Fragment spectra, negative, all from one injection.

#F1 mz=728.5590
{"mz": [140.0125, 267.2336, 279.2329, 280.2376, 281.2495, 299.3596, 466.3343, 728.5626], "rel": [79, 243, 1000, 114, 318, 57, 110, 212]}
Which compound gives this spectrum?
Likely formula C41H80NO7P ([M-H]-, ion C41H79NO7P-). Class: Glycerophospholipids. Confidence 0.98. RT 969 s. Collision energy 30.
Peaks:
m/z 728.5626 C41H79NO7P- precursor
m/z 281.2495 C18H33O2-
m/z 279.2329 C18H31O2-
m/z 267.2336 C17H31O2-
m/z 140.0125 C2H7NO4P-

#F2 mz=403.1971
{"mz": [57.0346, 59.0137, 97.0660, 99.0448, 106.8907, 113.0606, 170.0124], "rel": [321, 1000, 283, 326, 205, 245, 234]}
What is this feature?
Ion formula C19H31O9-; adduct and structure open. Confidence 0.99. RT 969 s. Collision energy 30.
Peaks:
m/z 113.0606 C6H9O2-
m/z 99.0448 C5H7O2-
m/z 97.0660 C6H9O-
m/z 59.0137 C2H3O2-
m/z 57.0346 C3H5O-

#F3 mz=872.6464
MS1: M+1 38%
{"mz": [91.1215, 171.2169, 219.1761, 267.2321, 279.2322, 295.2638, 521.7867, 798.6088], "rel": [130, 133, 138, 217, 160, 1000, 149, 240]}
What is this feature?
No confident match or formula. RT 969 s. Collision energy 30.

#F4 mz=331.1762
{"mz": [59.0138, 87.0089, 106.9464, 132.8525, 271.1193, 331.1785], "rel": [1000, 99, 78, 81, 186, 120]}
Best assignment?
Ion formula C16H27O7-; adduct and structure open. Confidence 0.98. RT 969 s. Collision energy 30.
Peaks:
m/z 331.1785 C16H27O7- precursor
m/z 271.1193 C13H19O6- loss of C3H8O
m/z 87.0089 C3H3O3-
m/z 59.0138 C2H3O2-

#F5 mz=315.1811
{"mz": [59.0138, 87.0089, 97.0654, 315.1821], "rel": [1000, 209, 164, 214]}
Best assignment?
Ion formula C16H27O6-; adduct and structure open. Confidence 0.99. RT 969 s. Collision energy 30.
Peaks:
m/z 315.1821 C16H27O6- precursor
m/z 97.0654 C6H9O-
m/z 87.0089 C3H3O3-
m/z 59.0138 C2H3O2-

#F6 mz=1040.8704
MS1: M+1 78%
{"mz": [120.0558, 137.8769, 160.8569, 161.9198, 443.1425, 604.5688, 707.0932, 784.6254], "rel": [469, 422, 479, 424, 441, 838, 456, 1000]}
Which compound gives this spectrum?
Unknown. RT 969 s. Collision energy 30.

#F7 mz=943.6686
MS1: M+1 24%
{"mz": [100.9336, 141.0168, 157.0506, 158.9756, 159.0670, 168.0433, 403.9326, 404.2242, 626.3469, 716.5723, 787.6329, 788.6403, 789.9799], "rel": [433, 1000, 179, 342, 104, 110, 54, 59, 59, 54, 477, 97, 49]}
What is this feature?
Unknown. RT 969 s. Collision energy 30.

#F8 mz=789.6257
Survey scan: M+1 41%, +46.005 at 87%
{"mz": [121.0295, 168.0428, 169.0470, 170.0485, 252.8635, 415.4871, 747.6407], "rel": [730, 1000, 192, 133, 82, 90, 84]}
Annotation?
No annotation. RT 969 s. Collision energy 30.

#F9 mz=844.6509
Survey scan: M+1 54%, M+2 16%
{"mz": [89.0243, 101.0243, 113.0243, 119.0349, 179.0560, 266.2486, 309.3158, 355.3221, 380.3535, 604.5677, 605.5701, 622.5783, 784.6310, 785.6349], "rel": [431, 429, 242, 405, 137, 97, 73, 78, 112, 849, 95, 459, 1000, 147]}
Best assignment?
Likely formula C45H87NO9 ([M+CH3COO]-, ion C47H90NO11-). Confidence 0.99. RT 970 s. Collision energy 30.
Peaks:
m/z 784.6310 C45H86NO9- loss of C2H4O2
m/z 622.5783 C39H76NO4-
m/z 604.5677 C39H74NO3-
m/z 380.3535 C24H46NO2-
m/z 355.3221 C22H43O3-
m/z 309.3158 C21H41O-
m/z 266.2486 C17H32NO-
m/z 179.0560 C6H11O6-
m/z 119.0349 C4H7O4-
m/z 113.0243 C5H5O3-
m/z 101.0243 C4H5O3-
m/z 89.0243 C3H5O3-

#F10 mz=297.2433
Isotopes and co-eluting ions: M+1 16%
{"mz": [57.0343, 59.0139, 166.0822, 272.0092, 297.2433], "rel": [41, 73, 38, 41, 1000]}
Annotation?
Ion formula C18H33O3-; adduct and structure open. Confidence 0.98. RT 970 s. Collision energy 30.
Peaks:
m/z 297.2433 C18H33O3- precursor
m/z 59.0139 C2H3O2-
m/z 57.0343 C3H5O-

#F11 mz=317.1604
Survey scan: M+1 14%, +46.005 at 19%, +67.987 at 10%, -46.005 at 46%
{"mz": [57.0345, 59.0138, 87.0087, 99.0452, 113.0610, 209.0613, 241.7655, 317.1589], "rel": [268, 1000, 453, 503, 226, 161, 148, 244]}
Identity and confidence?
Ion formula C15H25O7-; adduct and structure open. Confidence 0.92. RT 970 s. Collision energy 30.
Peaks:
m/z 317.1589 C15H25O7- precursor
m/z 113.0610 C6H9O2-
m/z 99.0452 C5H7O2-
m/z 87.0087 C3H3O3-
m/z 59.0138 C2H3O2-
m/z 57.0345 C3H5O-

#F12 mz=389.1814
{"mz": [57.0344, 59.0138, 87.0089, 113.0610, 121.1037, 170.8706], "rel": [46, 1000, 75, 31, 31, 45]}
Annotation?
Ion formula C18H29O9-; adduct and structure open. Confidence 0.99. RT 970 s. Collision energy 30.
Peaks:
m/z 87.0089 C3H3O3-
m/z 59.0138 C2H3O2-
m/z 57.0344 C3H5O-

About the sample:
Species: Caenorhabditis elegans
Mass spectrometer: Thermo Orbitrap ID-X Tribrid
Preparation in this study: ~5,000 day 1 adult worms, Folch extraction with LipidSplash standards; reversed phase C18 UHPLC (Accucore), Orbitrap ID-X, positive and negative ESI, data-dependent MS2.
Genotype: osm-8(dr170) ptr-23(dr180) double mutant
Time: day 1 adult
Method: negative mode lipidomics, C18
Medium: NGM plates with OP50, 51 mM NaCl
Material: whole worms (day 1 adults)
Dataset: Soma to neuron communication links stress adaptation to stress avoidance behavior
